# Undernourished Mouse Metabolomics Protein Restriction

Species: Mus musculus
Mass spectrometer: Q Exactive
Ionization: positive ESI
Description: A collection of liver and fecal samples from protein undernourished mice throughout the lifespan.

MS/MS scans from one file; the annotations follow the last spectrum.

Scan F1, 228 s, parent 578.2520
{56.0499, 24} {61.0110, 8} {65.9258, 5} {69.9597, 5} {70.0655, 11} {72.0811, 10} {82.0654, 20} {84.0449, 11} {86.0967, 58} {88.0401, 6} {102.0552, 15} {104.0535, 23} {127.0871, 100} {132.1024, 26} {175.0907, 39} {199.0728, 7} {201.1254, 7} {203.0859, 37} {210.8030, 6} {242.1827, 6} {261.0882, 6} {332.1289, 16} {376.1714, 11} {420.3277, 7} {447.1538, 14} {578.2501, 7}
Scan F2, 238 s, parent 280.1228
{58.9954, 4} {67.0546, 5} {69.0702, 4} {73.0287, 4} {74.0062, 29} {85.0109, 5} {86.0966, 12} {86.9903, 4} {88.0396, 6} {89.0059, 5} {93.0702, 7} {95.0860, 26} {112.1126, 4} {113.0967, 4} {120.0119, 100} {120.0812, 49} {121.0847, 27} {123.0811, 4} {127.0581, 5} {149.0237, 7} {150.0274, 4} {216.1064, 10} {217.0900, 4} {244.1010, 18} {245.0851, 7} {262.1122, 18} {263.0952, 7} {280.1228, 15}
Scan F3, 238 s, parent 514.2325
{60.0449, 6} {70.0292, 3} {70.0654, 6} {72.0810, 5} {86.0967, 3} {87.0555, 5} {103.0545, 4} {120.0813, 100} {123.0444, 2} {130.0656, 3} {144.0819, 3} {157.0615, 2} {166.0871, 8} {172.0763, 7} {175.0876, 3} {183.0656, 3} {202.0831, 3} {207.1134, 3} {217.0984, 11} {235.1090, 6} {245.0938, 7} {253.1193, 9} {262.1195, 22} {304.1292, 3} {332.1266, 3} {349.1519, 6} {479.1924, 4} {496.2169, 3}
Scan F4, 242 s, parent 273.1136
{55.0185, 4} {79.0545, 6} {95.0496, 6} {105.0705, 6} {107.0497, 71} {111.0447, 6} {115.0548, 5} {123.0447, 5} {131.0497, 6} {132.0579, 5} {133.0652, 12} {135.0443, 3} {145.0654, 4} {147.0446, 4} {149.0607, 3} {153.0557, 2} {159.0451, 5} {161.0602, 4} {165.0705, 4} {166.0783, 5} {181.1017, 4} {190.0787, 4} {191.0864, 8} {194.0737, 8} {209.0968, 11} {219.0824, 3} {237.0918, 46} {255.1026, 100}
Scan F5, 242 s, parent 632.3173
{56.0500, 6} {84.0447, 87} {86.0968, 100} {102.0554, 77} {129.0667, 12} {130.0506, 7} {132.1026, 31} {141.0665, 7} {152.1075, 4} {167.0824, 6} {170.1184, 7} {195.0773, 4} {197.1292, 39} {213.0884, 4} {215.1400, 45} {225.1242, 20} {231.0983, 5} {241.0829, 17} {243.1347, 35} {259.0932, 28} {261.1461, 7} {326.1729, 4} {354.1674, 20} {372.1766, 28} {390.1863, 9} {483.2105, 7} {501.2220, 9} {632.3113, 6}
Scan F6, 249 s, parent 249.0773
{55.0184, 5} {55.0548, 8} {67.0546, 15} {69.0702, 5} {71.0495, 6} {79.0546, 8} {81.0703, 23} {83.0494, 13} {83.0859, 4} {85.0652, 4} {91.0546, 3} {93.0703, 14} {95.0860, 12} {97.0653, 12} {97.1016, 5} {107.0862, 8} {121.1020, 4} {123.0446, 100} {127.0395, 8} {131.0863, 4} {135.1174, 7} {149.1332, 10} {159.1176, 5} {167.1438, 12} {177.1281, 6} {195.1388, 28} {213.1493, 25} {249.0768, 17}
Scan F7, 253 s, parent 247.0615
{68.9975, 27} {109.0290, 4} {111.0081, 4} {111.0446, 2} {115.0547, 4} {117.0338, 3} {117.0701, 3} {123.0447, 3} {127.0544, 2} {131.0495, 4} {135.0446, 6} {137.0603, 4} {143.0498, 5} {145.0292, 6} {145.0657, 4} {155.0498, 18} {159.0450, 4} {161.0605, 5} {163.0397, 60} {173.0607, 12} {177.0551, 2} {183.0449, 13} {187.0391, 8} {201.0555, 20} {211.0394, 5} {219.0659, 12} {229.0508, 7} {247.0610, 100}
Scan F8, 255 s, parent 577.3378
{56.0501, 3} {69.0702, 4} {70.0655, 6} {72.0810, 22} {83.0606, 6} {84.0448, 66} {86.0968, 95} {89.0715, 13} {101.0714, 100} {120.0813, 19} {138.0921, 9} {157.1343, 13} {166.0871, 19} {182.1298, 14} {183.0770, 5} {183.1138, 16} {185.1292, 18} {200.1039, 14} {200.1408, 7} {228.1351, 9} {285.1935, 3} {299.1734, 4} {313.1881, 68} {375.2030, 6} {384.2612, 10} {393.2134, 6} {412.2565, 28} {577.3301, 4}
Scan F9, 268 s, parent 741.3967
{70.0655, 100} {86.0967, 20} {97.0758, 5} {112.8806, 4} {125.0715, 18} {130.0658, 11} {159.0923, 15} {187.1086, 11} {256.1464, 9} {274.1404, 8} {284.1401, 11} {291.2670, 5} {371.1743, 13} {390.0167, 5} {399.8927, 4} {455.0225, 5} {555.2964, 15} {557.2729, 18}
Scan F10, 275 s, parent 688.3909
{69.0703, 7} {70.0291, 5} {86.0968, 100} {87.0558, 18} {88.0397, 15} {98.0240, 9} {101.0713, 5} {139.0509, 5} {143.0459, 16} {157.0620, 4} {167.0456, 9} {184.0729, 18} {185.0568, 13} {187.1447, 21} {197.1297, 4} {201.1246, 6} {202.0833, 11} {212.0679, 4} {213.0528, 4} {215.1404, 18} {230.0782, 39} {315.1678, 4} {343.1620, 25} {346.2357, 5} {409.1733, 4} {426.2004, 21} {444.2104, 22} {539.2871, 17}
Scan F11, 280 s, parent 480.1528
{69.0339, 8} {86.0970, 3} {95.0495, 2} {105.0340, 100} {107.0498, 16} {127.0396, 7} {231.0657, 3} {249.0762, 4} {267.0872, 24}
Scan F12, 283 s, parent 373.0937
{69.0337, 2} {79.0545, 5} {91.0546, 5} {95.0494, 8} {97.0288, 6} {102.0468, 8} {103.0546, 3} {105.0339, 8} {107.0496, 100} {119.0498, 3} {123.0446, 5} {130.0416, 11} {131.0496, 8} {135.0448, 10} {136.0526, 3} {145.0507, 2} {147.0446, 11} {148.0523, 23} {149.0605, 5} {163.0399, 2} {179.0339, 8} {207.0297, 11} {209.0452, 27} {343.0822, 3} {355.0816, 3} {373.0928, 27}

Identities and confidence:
F1 (578.2520): Ion C23H40N5O10S+, likely [M+H]+ of C23H39N5O10S; structure open. Likely class: Carboxylic acids and derivatives.
Assigned peaks: 56.0499 = C3H6N+; 61.0110 = C2H5S+; 70.0655 = C4H8N+; 72.0811 = C4H10N+; 82.0654 = C5H8N+; 84.0449 = C4H6NO+; 86.0967 = C5H12N+; 88.0401 = C3H6NO2+; 102.0552 = C4H8NO2+; 104.0535 = C4H10NS+; 127.0871 = C6H11N2O+; 132.1024 = C6H14NO2+; 175.0907 = C7H15N2OS+; 199.0728 = C8H11N2O4+; 332.1289 = C13H22N3O5S+; 578.2501 = C23H40N5O10S+ (precursor)
Possible structures for C23H39N5O10S [M+H]+ (probability): CCC(C)C(NC(=O)C(CC(=O)O)NC(=O)C(CCC(=O)O)NC(=O)C(CCSC)NC(=O)C(C)N)C(=O)O (in silico) (0.10); not listed (0.90)
F2 (280.1228): Ion C11H22NO5S+, likely [M+H]+ of C11H21NO5S; structure open. Likely class: Carboxylic acids and derivatives.
Assigned peaks: 67.0546 = C5H7+; 69.0702 = C5H9+; 73.0287 = C3H5O2+; 74.0062 = C2H4NS+; 85.0109 = C4H5S+ (loss of C7H17NO5); 86.0966 = C5H12N+ (loss of C6H10O5S); 86.9903 = C3H3OS+ (loss of C8H19NO4); 88.0396 = C3H6NO2+ (loss of C8H16O3S); 89.0059 = C3H5OS+ (loss of C8H17NO4); 93.0702 = C7H9+ (loss of C4H13NO5S); 95.0860 = C7H11+ (loss of C4H11NO5S); 120.0119 = C3H6NO2S+ (loss of C8H16O3); 120.0812 = C8H10N+ (loss of C3H12O5S); 123.0811 = C8H11O+ (loss of C3H11NO4S); 127.0581 = C7H11S+ (loss of C4H11NO5); 149.0237 = C8H5O3+ (loss of C3H17NO2S); 216.1064 = C10H18NO2S+ (loss of CH2O2 + H2O); 244.1010 = C11H18NO3S+ (loss of 2 H2O); 245.0851 = C11H17O4S+ (loss of H2O + NH3); 262.1122 = C11H20NO4S+ (loss of H2O); 263.0952 = C11H19O5S+ (loss of NH3); 280.1228 = C11H22NO5S+ (precursor)
Possible structures for C11H21NO5S [M+H]+ (probability): CCCCCC(O)C(SCC(N)C(=O)O)C(=O)O (in silico) (0.15); not listed (0.85)
F3 (514.2325): Ion C25H32N5O7+, likely [M+H]+ of C25H31N5O7; structure open. Confidence 0.99.
Assigned peaks: 60.0449 = C2H6NO+; 70.0654 = C4H8N+; 72.0810 = C4H10N+; 87.0555 = C3H7N2O+; 103.0545 = C8H7+; 120.0813 = C8H10N+; 166.0871 = C9H12NO2+; 172.0763 = C11H10NO+; 217.0984 = C12H13N2O2+; 235.1090 = C12H15N2O3+; 245.0938 = C13H13N2O3+; 253.1193 = C12H17N2O4+; 262.1195 = C13H16N3O3+; 349.1519 = C16H21N4O5+ (loss of C9H11NO2); 479.1924 = C25H27N4O6+ (loss of H2O + NH3)
Possible structures for C25H31N5O7 [M+H]+ (probability): NC(=O)CC(NC(=O)C(N)Cc1ccccc1)C(=O)NC(CO)C(=O)NC(Cc1ccccc1)C(=O)O (in silico) (0.23); not listed (0.77)
F4 (273.1136): Composition C16H17O4+; not identified further. Confidence 1.00.
Assigned peaks: 79.0545 = C6H7+ (loss of C10H10O4); 95.0496 = C6H7O+ (loss of C10H10O3); 105.0705 = C8H9+ (loss of C8H8O4); 107.0497 = C7H7O+ (loss of C9H10O3); 111.0447 = C6H7O2+ (loss of C10H10O2); 115.0548 = C9H7+ (loss of C7H10O4); 123.0447 = C7H7O2+ (loss of C9H10O2); 131.0497 = C9H7O+ (loss of C7H10O3); 133.0652 = C9H9O+ (loss of C7H8O3); 145.0654 = C10H9O+ (loss of C6H8O3); 159.0451 = C10H7O2+ (loss of C6H10O2); 165.0705 = C13H9+ (loss of C3H8O4); 181.1017 = C14H13+ (loss of C2H4O4); 191.0864 = C15H11+ (loss of CH6O4); 209.0968 = C15H13O+ (loss of CH2O2 + H2O); 237.0918 = C16H13O2+ (loss of 2 H2O); 255.1026 = C16H15O3+ (loss of H2O)
F5 (632.3173): Ion C27H46N5O12+, likely [M+H]+ of C27H45N5O12; structure open.
Assigned peaks: 56.0500 = C3H6N+; 84.0447 = C4H6NO+; 86.0968 = C5H12N+; 102.0554 = C4H8NO2+; 129.0667 = C5H9N2O2+; 130.0506 = C5H8NO3+; 132.1026 = C6H14NO2+; 141.0665 = C6H9N2O2+; 152.1075 = C9H14NO+; 167.0824 = C8H11N2O2+; 170.1184 = C9H16NO2+; 195.0773 = C9H11N2O3+; 197.1292 = C10H17N2O2+; 213.0884 = C9H13N2O4+; 215.1400 = C10H19N2O3+; 225.1242 = C11H17N2O3+; 231.0983 = C9H15N2O5+; 241.0829 = C10H13N2O5+; 243.1347 = C11H19N2O4+; 259.0932 = C10H15N2O6+; 261.1461 = C11H21N2O5+; 354.1674 = C16H24N3O6+; 372.1766 = C16H26N3O7+; 483.2105 = C21H31N4O9+ (loss of C6H15NO3); 501.2220 = C21H33N4O10+ (loss of C6H13NO2); 632.3113 = C27H46N5O12+ (precursor)
F6 (249.0773): Ion C13H13O5+, likely [M+H]+ of C13H12O5; structure open. Confidence 0.95.
Assigned peaks: 55.0184 = C3H3O+ (loss of C10H10O4); 55.0548 = C4H7+ (loss of C9H6O5); 67.0546 = C5H7+ (loss of C8H6O5); 69.0702 = C5H9+ (loss of C8H4O5); 71.0495 = C4H7O+ (loss of C9H6O4); 79.0546 = C6H7+ (loss of C7H6O5); 81.0703 = C6H9+ (loss of C7H4O5); 83.0494 = C5H7O+ (loss of C8H6O4); 93.0703 = C7H9+ (loss of C6H4O5); 97.0653 = C6H9O+ (loss of C7H4O4); 123.0446 = C7H7O2+ (loss of C6H6O3); 127.0395 = C6H7O3+ (loss of C7H6O2); 131.0863 = C10H11+ (loss of C3H2O5); 249.0768 = C13H13O5+ (precursor)
Possible structures for C13H12O5 [M+H]+ (probability): 6-[2-(3,4-dihydroxyphenyl)ethyl]-4-hydroxypyran-2-one, O=c1cc(O)cc(CCc2ccc(O)c(O)c2)o1 (in silico) (0.16); not listed (0.84)
F7 (247.0615): Tentative: hispidin (C13H10O5, [M+H]+), O=c1cc(O)cc(C=Cc2ccc(O)c(O)c2)o1, or a close isomer. Compound class: Phenols.
Assigned peaks: 68.9975 = C3HO2+ (loss of C10H10O3); 109.0290 = C6H5O2+ (loss of C7H6O3); 111.0081 = C5H3O3+ (loss of C8H8O2); 111.0446 = C6H7O2+ (loss of C7H4O3); 115.0547 = C9H7+ (loss of C4H4O5); 117.0338 = C8H5O+ (loss of C5H6O4); 117.0701 = C9H9+ (loss of C4H2O5); 123.0447 = C7H7O2+ (loss of C6H4O3); 127.0544 = C10H7+ (loss of C3H4O5); 131.0495 = C9H7O+ (loss of C4H4O4); 135.0446 = C8H7O2+ (loss of C5H4O3); 143.0498 = C10H7O+ (loss of C3H4O4); 145.0292 = C9H5O2+ (loss of C4H6O3); 145.0657 = C10H9O+ (loss of C3H2O4); 155.0498 = C11H7O+ (loss of C2H4O4); 159.0450 = C10H7O2+ (loss of C3H4O3); 161.0605 = C10H9O2+ (loss of C3H2O3); 163.0397 = C9H7O3+ (loss of C4H4O2); 173.0607 = C11H9O2+ (loss of C2H2O3); 177.0551 = C10H9O3+ (loss of C3H2O2); 183.0449 = C12H7O2+ (loss of CH2O2 + H2O); 187.0391 = C11H7O3+ (loss of C2H4O2); 201.0555 = C12H9O3+ (loss of CH2O2); 211.0394 = C13H7O3+ (loss of 2 H2O); 219.0659 = C12H11O4+ (loss of CO); 229.0508 = C13H9O4+ (loss of H2O); 247.0610 = C13H11O5+ (precursor)
F8 (577.3378): Ion C28H45N6O7+, likely [M+H]+ of C28H44N6O7; structure open. Likely class: Carboxylic acids and derivatives.
Assigned peaks: 70.0655 = C4H8N+; 72.0810 = C4H10N+; 83.0606 = C4H7N2+; 84.0448 = C4H6NO+; 86.0968 = C5H12N+; 89.0715 = C3H9N2O+; 101.0714 = C4H9N2O+; 120.0813 = C8H10N+; 138.0921 = C8H12NO+; 157.1343 = C8H17N2O+; 166.0871 = C9H12NO2+; 182.1298 = C9H16N3O+; 183.0770 = C8H11N2O3+; 183.1138 = C9H15N2O2+; 185.1292 = C9H17N2O2+; 200.1039 = C8H14N3O3+; 200.1408 = C9H18N3O2+; 228.1351 = C10H18N3O3+; 299.1734 = C13H23N4O4+; 313.1881 = C14H25N4O4+; 375.2030 = C19H27N4O4+; 384.2612 = C18H34N5O4+ (loss of C10H11NO3); 393.2134 = C19H29N4O5+ (loss of C9H16N2O2); 412.2565 = C19H34N5O5+ (loss of C9H11NO2); 577.3301 = C28H45N6O7+ (precursor)
Possible structures for C28H44N6O7 [M+H]+ (probability): CCC(C)C(N)C(=O)NC(C)C(=O)NC(CCC(N)=O)C(=O)NC(C(=O)NC(Cc1ccccc1)C(=O)O)C(C)C (in silico) (0.20); not listed (0.80)
F9 (741.3967): Ion C36H53N8O9+, likely [M+H]+ of C36H52N8O9; structure open. Likely class: Polypeptides. Confidence 0.95.
Assigned peaks: 70.0655 = C4H8N+; 86.0967 = C5H12N+; 97.0758 = C5H9N2+; 125.0715 = C6H9N2O+; 130.0658 = C9H8N+; 159.0923 = C10H11N2+; 187.1086 = C8H15N2O3+; 256.1464 = C15H18N3O+; 274.1404 = C11H20N3O5+; 284.1401 = C16H18N3O2+
F10 (688.3909): Ion C30H54N7O11+, likely [M+H]+ of C30H53N7O11; structure open. Likely class: Carboxylic acids and derivatives. Confidence 0.95.
Assigned peaks: 69.0703 = C5H9+; 70.0291 = C3H4NO+; 86.0968 = C5H12N+; 87.0558 = C3H7N2O+; 88.0397 = C3H6NO2+; 98.0240 = C4H4NO2+; 101.0713 = C4H9N2O+; 139.0509 = C6H7N2O2+; 143.0459 = C5H7N2O3+; 157.0620 = C6H9N2O3+; 167.0456 = C7H7N2O3+; 184.0729 = C7H10N3O3+; 185.0568 = C7H9N2O4+; 187.1447 = C9H19N2O2+; 197.1297 = C10H17N2O2+; 201.1246 = C9H17N2O3+; 202.0833 = C7H12N3O4+; 213.0528 = C9H5N6O+; 215.1404 = C10H19N2O3+; 230.0782 = C8H12N3O5+; 444.2104 = C18H30N5O8+
F11 (480.1528): Ion formula probably C22H26NO11+. Confidence 0.75.
Assigned peaks: 69.0339 = C4H5O+; 105.0340 = C7H5O+; 107.0498 = C7H7O+; 127.0396 = C6H7O3+; 249.0762 = C13H13O5+; 267.0872 = C13H15O6+
F12 (373.0937): Ion C19H17O8+, likely [M+H]+ of C19H16O8; structure open. Likely class: Coumarinolignans.
Assigned peaks: 79.0545 = C6H7+; 91.0546 = C7H7+; 95.0494 = C6H7O+; 97.0288 = C5H5O2+; 105.0339 = C7H5O+; 107.0496 = C7H7O+; 123.0446 = C7H7O2+; 130.0416 = C9H6O+•; 131.0496 = C9H7O+; 135.0448 = C8H7O2+; 147.0446 = C9H7O2+; 148.0523 = C9H8O2+•; 149.0605 = C9H9O2+; 179.0339 = C9H7O4+ (loss of C10H10O4); 207.0297 = C10H7O5+ (loss of C9H10O3); 209.0452 = C10H9O5+ (loss of C9H8O3); 373.0928 = C19H17O8+ (precursor)
Possible structures for C19H16O8 [M+H]+ (probability): COc1c2c(cc3ccc(=O)oc13)OC(c1ccc(O)c(O)c1)C(CO)O2 (0.14); COc1cc2ccc(=O)oc2c2c1OC(c1ccc(O)c(O)c1)C(CO)O2 (in silico) (0.07); COc1cc2ccc(=O)oc2c2c1OC(CO)C(c1ccc(O)c(O)c1)O2 (in silico) (0.04); not listed (0.75)
